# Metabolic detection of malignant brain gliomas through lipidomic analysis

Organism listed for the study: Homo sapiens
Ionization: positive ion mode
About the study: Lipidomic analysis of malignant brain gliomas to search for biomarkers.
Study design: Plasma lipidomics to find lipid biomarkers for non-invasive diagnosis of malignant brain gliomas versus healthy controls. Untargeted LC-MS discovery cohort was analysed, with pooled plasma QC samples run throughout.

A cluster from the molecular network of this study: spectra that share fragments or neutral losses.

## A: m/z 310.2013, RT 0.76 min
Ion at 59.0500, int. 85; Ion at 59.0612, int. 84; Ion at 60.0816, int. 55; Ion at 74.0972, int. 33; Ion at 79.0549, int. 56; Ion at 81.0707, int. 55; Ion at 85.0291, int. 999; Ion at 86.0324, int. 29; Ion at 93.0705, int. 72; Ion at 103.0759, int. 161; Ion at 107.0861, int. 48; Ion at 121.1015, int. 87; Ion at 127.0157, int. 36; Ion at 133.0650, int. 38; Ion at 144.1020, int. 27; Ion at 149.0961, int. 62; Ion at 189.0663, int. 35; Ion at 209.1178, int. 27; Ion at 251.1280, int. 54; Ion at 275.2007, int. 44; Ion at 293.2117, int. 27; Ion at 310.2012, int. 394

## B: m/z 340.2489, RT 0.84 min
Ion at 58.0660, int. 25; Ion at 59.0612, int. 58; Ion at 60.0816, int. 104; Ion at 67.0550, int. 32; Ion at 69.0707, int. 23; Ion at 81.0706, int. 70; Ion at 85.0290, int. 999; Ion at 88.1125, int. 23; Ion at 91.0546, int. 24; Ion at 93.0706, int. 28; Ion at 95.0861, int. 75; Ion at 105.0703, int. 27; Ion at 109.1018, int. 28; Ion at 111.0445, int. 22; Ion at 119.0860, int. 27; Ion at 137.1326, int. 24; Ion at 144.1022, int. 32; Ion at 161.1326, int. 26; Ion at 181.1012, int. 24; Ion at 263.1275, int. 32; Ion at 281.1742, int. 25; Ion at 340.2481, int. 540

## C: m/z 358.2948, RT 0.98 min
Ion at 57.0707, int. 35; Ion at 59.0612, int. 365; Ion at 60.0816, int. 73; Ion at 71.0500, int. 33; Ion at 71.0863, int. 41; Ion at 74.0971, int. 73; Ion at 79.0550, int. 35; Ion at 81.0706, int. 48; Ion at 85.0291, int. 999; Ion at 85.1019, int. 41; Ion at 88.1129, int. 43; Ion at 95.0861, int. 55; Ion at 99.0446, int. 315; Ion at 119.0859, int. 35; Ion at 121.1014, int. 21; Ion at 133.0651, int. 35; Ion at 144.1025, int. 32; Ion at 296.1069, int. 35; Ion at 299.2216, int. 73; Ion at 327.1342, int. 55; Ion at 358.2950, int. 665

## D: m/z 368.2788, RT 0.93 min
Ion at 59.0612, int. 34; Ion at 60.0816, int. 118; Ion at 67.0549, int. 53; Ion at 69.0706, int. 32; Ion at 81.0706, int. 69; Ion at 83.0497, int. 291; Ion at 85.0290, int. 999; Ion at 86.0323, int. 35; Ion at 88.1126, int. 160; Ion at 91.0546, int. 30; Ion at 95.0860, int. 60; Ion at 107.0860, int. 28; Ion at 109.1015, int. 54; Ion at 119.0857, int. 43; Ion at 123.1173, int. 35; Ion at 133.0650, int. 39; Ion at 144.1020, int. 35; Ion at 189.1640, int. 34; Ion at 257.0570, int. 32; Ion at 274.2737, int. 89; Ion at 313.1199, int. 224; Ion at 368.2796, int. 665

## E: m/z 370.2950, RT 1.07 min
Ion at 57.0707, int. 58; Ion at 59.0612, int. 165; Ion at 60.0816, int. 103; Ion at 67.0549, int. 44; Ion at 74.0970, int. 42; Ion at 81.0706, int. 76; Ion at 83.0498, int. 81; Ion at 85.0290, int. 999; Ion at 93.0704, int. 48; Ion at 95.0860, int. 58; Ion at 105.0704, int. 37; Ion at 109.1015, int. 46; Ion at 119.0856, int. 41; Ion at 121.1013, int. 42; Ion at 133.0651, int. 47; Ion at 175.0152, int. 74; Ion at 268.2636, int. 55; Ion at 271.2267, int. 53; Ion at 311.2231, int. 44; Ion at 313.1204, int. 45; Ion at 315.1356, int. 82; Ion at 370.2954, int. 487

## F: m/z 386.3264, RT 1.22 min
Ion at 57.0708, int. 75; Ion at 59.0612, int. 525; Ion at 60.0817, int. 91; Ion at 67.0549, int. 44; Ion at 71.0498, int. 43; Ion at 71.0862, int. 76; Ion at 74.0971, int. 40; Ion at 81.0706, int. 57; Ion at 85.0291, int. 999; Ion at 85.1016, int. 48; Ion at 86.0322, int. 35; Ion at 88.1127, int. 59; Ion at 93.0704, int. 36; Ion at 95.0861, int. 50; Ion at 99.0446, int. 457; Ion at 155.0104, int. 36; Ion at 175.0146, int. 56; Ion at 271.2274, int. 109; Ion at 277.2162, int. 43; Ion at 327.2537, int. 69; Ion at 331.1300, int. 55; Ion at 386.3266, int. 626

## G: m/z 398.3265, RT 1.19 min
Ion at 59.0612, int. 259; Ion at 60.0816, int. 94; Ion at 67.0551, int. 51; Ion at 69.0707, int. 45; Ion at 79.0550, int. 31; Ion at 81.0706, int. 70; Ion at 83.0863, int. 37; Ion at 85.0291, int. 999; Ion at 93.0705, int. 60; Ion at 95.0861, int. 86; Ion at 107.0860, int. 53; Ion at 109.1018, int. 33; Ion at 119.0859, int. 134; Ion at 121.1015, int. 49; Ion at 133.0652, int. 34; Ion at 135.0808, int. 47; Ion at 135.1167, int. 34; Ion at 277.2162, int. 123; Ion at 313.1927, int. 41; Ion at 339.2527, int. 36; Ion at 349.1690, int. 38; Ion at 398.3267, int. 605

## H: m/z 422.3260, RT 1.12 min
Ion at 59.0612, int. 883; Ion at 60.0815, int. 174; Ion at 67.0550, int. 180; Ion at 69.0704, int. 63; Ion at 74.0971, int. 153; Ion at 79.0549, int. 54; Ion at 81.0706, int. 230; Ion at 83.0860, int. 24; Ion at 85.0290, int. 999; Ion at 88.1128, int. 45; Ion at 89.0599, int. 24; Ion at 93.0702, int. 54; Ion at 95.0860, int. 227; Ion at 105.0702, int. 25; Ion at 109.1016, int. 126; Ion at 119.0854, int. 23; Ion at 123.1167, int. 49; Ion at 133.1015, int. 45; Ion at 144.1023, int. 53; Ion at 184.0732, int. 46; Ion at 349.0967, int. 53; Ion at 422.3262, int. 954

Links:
E vs D: delta m/z 2.0162, +H2
G vs E: delta m/z 28.0315, +C2H4
F vs E: delta m/z 16.0313, +CH4
E vs A: delta m/z 60.0937, +C4H12
H vs G: delta m/z 23.9995, +C2
G vs B: delta m/z 58.0777, +C4H10
G vs C: delta m/z 40.0317, +C3H4

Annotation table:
D: [M+H]+ of CAR 14:2, C21H37NO4 (rule-based lipid annotation). The chain is known only by its carbons and double bonds.
E: Fragments: 95.0860 C7H11+, 85.0290 C4H5O2+, 83.0498 C5H7O+, 81.0706 C6H9+, 60.0816 C3H10N+, 57.0707 C4H9+. [M+H]+ of CAR 14:1, C21H39NO4 (rule-based lipid annotation).
G: Fragments are those of a acylcarnitine. Mass fits CAR 16:1, C23H43NO4, as [M+H]+. Double-bond position and branching are not determined.
F: Fragments are those of a acylcarnitine. Mass fits CAR 15:0, C22H43NO4, as [M+H]+.
A: Fragments are those of a acylcarnitine. Mass fits CAR 10:3, C17H27NO4, as [M+H]+.
H: Composition C25H44NO4+; not identified further. Likely class: Fatty Acyls. Estimated probability 1.00.
B: acylcarnitine; CAR 12:2; C19H33NO4; [M+H]+.
C: Level 3: CAR 13:0 | C20H39NO4 | [M+H]+.
